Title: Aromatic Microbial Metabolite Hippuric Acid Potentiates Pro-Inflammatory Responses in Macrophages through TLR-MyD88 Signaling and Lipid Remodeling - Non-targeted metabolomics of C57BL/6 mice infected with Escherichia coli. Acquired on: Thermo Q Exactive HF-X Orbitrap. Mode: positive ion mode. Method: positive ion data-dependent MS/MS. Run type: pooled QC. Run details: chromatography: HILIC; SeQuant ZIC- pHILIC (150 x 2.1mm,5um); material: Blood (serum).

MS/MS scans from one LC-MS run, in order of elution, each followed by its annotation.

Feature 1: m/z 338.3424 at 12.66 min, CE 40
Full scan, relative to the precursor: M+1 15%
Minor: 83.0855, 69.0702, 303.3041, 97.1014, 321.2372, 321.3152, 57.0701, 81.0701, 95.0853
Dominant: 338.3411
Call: Fragments: 83.0855 C6H11+, 69.0702 C5H9+. The ion is C22H44NO+.

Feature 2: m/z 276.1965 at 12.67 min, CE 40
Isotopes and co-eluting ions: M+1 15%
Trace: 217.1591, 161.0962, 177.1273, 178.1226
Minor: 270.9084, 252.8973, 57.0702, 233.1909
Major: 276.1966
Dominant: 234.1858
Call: Peaks explained: 234.1858 C15H24NO+, 233.1909 C16H25O+, 217.1591 C15H21O+, 57.0702 C4H9+. The ion is C17H26NO2+.
Structure candidates for C17H25NO2 [M+H]+, most likely first: 0.10 CC(C)(C)c1cc(C2CC(=O)N2)cc(C(C)(C)C)c1O (in silico); 0.03 3-(3,5-ditert-butyl-2-hydroxyphenyl)prop-2-enamide, CC(C)(C)c1cc(C=CC(N)=O)c(O)c(C(C)(C)C)c1; 0.87 none of these

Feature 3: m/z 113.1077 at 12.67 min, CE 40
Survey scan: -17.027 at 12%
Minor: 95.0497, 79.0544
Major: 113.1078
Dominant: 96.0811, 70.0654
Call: Likely formula C6H12N2 ([M+H]+, ion C6H13N2+).
Structure candidates for C6H12N2 [M+H]+, most likely first: 0.12 2,4,5-trimethyl-2,3-dihydro-1H-imidazole, CC1=C(C)NC(C)N1; 0.05 5,6-dimethyl-1,2,3,6-tetrahydropyrazine, CC1=NCCNC1C; 0.04 2,4-dimethyl-1,2,3,4-tetrahydropyrimidine, CC1C=CNC(C)N1; 0.03 1-methylpiperidin-4-imine, CN1CCC(=N)CC1; 0.76 none of these

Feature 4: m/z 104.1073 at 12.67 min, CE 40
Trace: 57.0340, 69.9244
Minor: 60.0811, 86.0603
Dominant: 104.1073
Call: Assigned ions: 60.0811 C3H10N+, 57.0340 C3H5O+. The ion is C5H14NO+. Class: Organonitrogen compounds.

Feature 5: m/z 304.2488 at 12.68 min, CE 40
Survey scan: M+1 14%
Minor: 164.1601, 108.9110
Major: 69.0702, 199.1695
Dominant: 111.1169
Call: Fragment formulas: 111.1169 C8H15+, 69.0702 C5H9+. The ion is C16H34NO4+.
Structure candidates for C16H30O4 [M+NH4]+, most likely first: 0.48 2,2,4-Trimethyl-1,3-pentadienol diisobutyrate, CC(C)C(=O)OCC(C)(C)C(OC(=O)C(C)C)C(C)C; 0.06 2,4,4-trimethylpentane-1,3-diyl bis(2-methylpropanoate), CC(C)C(=O)OCC(C)C(OC(=O)C(C)C)C(C)(C)C; 0.46 none of these

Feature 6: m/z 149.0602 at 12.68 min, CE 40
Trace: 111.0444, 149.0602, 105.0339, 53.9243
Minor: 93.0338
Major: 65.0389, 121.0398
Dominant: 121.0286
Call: Peaks explained: 121.0286 C7H5O2+, 111.0444 C6H7O2+, 93.0338 C6H5O+, 65.0389 C5H5+. The ion is C9H9O2+.
Structure candidates for C9H10O3 [M+H-H2O]+, most likely first: 0.20 Ethyl salicylate, CCOC(=O)c1ccccc1O; 0.03 2-Ethoxybenzoic acid, CCOc1ccccc1C(=O)O; 0.77 none of these

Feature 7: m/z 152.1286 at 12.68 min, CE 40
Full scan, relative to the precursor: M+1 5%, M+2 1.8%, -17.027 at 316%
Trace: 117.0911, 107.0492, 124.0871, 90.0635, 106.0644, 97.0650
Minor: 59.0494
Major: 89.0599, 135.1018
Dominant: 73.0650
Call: Fragments: 89.0599 C4H9O2+, 73.0650 C4H9O+. Likely formula C6H14O3 ([M+NH4]+, ion C6H18NO3+). Class: Organooxygen compounds.
Structure candidates for C6H14O3 [M+NH4]+, most likely first: 0.60 2-(2-Ethoxyethoxy)ethanol, CCOCCOCCO; 0.40 none of these

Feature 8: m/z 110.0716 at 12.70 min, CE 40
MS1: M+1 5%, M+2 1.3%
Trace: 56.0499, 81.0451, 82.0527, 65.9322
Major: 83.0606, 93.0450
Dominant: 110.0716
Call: Assigned ions: 93.0450 C5H5N2+, 83.0606 C4H7N2+. The ion is C5H8N3+. May be an in-source fragment.

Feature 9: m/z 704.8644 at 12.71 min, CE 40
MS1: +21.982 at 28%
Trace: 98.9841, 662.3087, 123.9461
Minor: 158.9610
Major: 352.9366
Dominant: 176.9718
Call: Unassigned.

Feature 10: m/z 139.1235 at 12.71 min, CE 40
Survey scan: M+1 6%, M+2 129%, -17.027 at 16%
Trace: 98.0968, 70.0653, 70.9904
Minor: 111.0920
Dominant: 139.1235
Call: Peaks explained: 111.0920 C6H11N2+, 98.0968 C6H12N+, 70.0653 C4H8N+. The ion is C8H15N2+.

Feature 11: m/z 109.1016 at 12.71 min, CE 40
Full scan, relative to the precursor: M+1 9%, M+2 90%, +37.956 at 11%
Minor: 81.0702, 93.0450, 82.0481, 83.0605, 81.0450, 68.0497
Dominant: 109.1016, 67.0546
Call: Fragment formulas: 81.0702 C6H9+, 67.0546 C5H7+. The ion is C8H13+.

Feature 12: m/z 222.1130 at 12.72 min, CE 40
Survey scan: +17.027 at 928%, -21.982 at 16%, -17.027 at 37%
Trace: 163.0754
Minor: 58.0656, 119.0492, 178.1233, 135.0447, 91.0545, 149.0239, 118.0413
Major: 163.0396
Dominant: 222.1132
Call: Fragments: 178.1233 C11H16NO+, 163.0396 C9H7O3+, 119.0492 C8H7O+, 58.0656 C3H8N+. The ion is C12H16NO3+.
Structure candidates for C12H16NO3 [M]+, most likely first: 0.09 C[N+](C)(C)CC(=O)c1ccc(C(=O)O)cc1 (in silico); 0.07 C[N+](C)(C)C(C(=O)O)C(=O)c1ccccc1 (in silico); 0.84 none of these

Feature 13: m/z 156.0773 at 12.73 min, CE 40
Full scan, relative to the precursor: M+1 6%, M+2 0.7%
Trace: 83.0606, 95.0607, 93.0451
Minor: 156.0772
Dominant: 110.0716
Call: Neutral losses: CH2O2 (formic acid (or H2O + CO)) to 110.0716. Characteristic ions: 110.0716 histidine immonium. histidine, C6H9N3O2, [M+H]+, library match (level 2). SMILES C(N)(Cc1cnc[nH]1)C(=O)O. Compound class: Organic acids and derivatives / Carboxylic acids and derivatives.

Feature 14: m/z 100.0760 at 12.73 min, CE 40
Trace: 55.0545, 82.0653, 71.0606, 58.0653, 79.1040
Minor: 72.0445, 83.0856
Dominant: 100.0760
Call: Assigned ions: 82.0653 C5H8N+, 72.0445 C3H6NO+, 58.0653 C3H8N+, 55.0545 C4H7+. The ion is C5H10NO+.
Structure candidates for C5H9NO [M+H]+, most likely first: 0.12 Butyl isocyanate, CCCCN=C=O; 0.88 none of these

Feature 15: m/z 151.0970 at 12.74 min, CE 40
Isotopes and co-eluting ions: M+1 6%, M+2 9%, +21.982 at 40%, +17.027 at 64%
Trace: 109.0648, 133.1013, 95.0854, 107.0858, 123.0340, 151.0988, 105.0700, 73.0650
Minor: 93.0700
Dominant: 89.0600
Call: Peaks explained: 89.0600 C4H9O2+, 73.0650 C4H9O+. Likely formula C6H14O4 ([M+H]+, ion C6H15O4+). Class: Organooxygen compounds.
Structure candidates for C6H14O4 [M+H]+, most likely first: 0.51 Triethylene glycol, OCCOCCOCCO; 0.49 none of these

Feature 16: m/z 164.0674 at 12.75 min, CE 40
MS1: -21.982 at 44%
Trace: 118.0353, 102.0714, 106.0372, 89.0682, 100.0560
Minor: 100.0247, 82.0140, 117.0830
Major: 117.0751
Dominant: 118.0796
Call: Not annotated.

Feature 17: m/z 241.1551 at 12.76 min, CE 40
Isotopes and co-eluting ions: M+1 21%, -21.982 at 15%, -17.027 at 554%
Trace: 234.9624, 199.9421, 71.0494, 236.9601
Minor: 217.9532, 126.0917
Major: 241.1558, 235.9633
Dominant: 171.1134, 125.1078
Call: Fragments: 171.1134 C8H15N2O2+, 125.1078 C7H13N2+. The ion is C12H21N2O3+. Class: Carboxylic acids and derivatives.

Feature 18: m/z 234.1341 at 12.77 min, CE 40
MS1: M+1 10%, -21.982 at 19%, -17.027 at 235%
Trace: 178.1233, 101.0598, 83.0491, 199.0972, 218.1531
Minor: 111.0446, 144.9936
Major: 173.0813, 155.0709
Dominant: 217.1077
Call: Peaks explained: 217.1077 C10H17O5+, 173.0813 C8H13O4+, 155.0709 C8H11O3+, 111.0446 C6H7O2+, 101.0598 C5H9O2+, 83.0491 C5H7O+. The ion is C10H20NO5+.

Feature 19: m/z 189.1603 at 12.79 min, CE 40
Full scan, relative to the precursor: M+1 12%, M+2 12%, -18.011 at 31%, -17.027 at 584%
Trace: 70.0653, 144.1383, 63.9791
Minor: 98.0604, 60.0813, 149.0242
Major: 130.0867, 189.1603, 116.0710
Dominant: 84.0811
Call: Main product ions: 130.0867 C6H12NO2+, 84.0811 C5H10N+. The ion is C9H21N2O2+. Class: Carboxylic acids and derivatives.

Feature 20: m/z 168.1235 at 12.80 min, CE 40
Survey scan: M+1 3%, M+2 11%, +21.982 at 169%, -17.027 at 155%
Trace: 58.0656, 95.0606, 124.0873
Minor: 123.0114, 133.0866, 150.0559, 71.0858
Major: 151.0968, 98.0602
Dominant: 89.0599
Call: Assigned ions: 151.0968 C6H15O4+, 133.0866 C6H13O3+, 89.0599 C4H9O2+. The ion is C6H18NO4+. Class: Organooxygen compounds.
